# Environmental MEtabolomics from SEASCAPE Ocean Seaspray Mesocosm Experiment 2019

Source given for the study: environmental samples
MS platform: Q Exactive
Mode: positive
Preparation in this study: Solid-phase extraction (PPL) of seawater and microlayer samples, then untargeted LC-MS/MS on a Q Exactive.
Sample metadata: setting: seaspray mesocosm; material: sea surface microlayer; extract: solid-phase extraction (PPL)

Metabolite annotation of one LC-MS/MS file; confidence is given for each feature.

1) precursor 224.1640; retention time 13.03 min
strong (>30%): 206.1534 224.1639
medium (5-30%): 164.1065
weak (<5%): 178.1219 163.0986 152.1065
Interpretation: Ion C13H22NO2+, likely [M+H]+ of C13H21NO2; structure open.
Fragment ions: 152.1065 C9H14NO+ | 164.1065 C10H14NO+ | 178.1219 C11H16NO+ | 206.1534 C13H20NO+ | 224.1639 precursor

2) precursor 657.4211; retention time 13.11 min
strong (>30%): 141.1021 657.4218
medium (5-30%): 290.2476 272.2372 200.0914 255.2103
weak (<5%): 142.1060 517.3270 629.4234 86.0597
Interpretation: Unknown.

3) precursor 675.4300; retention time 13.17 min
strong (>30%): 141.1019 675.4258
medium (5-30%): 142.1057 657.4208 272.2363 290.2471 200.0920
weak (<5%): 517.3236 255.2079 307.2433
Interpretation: Unknown.

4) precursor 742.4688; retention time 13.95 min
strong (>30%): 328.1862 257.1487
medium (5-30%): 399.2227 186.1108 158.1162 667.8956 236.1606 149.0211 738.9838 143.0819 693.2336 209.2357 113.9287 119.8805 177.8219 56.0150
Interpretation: No confident match or formula.

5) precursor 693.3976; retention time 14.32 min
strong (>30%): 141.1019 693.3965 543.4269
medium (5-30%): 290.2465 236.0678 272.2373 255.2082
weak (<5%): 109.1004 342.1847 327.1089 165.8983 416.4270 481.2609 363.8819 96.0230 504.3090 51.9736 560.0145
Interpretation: No annotation.

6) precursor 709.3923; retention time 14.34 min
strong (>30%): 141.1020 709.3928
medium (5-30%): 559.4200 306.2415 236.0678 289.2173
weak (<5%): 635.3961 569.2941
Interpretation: No confident match or formula.

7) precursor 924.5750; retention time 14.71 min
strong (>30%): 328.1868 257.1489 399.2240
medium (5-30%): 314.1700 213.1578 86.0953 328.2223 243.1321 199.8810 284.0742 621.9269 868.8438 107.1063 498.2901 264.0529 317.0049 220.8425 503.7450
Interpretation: Unknown.

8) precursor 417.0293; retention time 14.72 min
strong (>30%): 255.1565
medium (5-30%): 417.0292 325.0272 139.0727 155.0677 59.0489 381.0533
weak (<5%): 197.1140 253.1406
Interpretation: No confident match or formula.

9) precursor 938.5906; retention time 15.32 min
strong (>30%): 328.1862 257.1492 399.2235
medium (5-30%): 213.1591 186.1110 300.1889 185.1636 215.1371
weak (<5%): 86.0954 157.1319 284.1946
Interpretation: No confident match or formula.

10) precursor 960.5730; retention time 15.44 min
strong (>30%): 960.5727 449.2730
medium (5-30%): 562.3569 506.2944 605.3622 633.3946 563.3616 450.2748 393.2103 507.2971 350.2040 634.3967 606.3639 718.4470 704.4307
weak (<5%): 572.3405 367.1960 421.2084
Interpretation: Unknown.
